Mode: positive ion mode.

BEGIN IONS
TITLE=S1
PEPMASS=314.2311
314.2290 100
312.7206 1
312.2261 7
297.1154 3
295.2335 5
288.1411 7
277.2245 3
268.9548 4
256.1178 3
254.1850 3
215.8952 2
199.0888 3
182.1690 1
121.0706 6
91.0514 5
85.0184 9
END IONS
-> Not annotated. Retention 7.7 min.

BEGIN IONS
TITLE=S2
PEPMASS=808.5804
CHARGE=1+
808.5750 100 C46H83NO8P+ (precursor)
806.6340 3
737.1037 4
723.2833 6
717.3232 5
577.7816 4
577.4961 3 C40H65O2+
577.0998 4
566.3174 4 C30H49NO7P+
558.3088 5
551.0683 6
542.3220 12 C28H49NO7P+
535.4526 4
520.3362 17 C26H51NO7P+
496.3387 5 C24H51NO7P+
463.2364 3
395.2870 4
317.7029 4
184.0729 25 C5H15NO4P+
124.9984 13 C2H6O4P+
104.1050 10
98.9874 6
END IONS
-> Lipid: PC 38:5 (C46H82NO8P, [M+H]+). Sum composition; the individual chains are not resolved. Retention 9.3 min.

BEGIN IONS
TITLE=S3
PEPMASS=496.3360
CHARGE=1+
496.3369 77 C24H51NO7P+ (precursor)
478.3272 15 C24H49NO6P+
184.0727 20 C5H15NO4P+
124.9984 100 C2H6O4P+
104.1052 24
98.9798 28
END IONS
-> The ion is C24H51NO7P+. Confidence 0.98. Retention 9.5 min.

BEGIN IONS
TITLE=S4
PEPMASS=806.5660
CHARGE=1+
806.5711 100 C46H81NO8P+ (precursor)
747.5064 2
717.1127 3
700.4020 3
680.0618 2
602.4986 2
568.5113 2
534.3090 2
518.2857 4 C25H45NO8P+
500.1308 3
468.4076 4
437.2808 2
419.3054 3
393.2076 2
362.2209 3
318.2104 2
185.0781 7
184.0711 22 C5H15NO4P+
149.1251 2
124.9960 31
104.1032 9
98.9817 3
END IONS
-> [M+H]+ of PC 38:6, C46H80NO8P (rule-based lipid annotation). Retention 9.5 min.

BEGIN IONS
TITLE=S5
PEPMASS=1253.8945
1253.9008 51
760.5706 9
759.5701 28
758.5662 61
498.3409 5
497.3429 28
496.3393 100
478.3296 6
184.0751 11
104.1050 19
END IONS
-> Unassigned. Retention 9.7 min.

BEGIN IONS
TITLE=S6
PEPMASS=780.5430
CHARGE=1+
780.5422 100 C44H79NO8P+ (precursor)
758.5588 3
745.2540 4
721.4918 6
597.4873 5
575.5051 5
544.3364 3 C28H51NO7P+
535.4581 4
522.3516 5 C26H53NO7P+
469.2677 4 C25H42O6P+
393.2899 5
389.3150 5 C22H46O3P+
359.2694 4
285.3039 5
184.0729 36 C5H15NO4P+
164.9848 3
126.0002 5
125.0002 37
117.0652 5
109.0955 3
104.1015 27
98.9834 11 H4O4P+
END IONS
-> Fragments are those of a phosphatidylcholine. Mass fits PC 36:5, C44H78NO8P, as [M+H]+. Sum composition; the individual chains are not resolved. Retention 9.8 min.

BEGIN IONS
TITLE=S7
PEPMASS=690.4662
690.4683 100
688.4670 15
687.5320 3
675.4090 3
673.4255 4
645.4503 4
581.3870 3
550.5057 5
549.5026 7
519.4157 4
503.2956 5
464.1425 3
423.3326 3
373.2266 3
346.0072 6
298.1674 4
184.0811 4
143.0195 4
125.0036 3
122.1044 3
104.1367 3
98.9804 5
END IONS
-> No annotation. Retention 10.4 min.

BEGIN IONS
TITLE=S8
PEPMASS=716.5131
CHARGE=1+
716.5063 14
714.4711 6
577.5092 13
576.5042 40
575.5016 100 C37H67O4+
306.2796 4
END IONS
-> phosphatidylethanolamine; PE 34:2; C39H74NO8P; [M+H]+. Retention 10.5 min.

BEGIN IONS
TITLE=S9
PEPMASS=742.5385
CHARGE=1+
740.4868 24
739.5234 4
605.5364 4
604.5422 10
603.5291 39 C39H71O4+
602.5170 65
601.5181 100 C39H69O4+
600.5092 5 C35H71NO4P+
599.5176 8
306.2715 4
125.0019 6
END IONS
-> The ion is C41H77NO8P+. Likely class: Glycerophospholipids. Confidence 0.99. Retention 10.6 min.

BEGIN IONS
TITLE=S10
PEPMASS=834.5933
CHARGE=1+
834.6049 100 C48H85NO8P+ (precursor)
822.4886 3
820.4140 4
780.5543 5
756.5470 4 C42H79NO8P+
713.4104 5
604.0124 3
575.5118 4
511.2350 3
500.3157 4
496.3429 3
478.3361 4
444.3140 3
419.2121 4
360.3091 3 C20H42NO4+
341.2861 3
305.9869 4
184.0728 8 C5H15NO4P+
126.0045 8
124.9866 10
107.0856 4 C8H11+
104.1132 3
END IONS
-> [M+H]+ of PC 40:6, C48H84NO8P (rule-based lipid annotation). Retention 10.9 min.

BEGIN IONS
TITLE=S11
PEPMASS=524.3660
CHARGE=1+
524.3718 100 C26H55NO7P+ (precursor)
522.5927 5
522.3380 1
507.3598 3
506.3596 11 C26H53NO6P+
341.3316 1
327.1974 2
184.0722 3 C5H15NO4P+
125.0012 7
105.1087 1
104.1059 22 C5H14NO+
98.9809 3
END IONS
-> The ion is C26H55NO7P+. Confidence 0.99. Retention 11.2 min.

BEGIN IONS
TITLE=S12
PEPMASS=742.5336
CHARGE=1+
742.5355 22 C41H77NO8P+ (precursor)
740.4909 6
604.5418 4
603.5290 14
602.5241 48 C35H73NO4P+
601.5165 100 C39H69O4+
109.0991 6
END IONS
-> Level 3: PE 36:3 | C41H76NO8P | [M+H]+. Only the total of carbons and double bonds is known. Retention 11.2 min.

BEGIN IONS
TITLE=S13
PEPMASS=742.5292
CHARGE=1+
742.5272 20 C41H77NO8P+ (precursor)
740.4868 11
604.5277 5 C38H70NO4+
603.5324 25 C39H71O4+
602.5180 47
601.5173 100 C39H69O4+
109.1002 4 C8H13+
95.0807 5
END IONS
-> Level 3: PE 36:3 | C41H76NO8P | [M+H]+. Retention 11.7 min.

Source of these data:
Sample origin: Homo sapiens
MS platform: micrOTOF-Q II
Data set: Study on the metabolomics and lipidomics approach of cells infected by SARS-CoV-2 virus
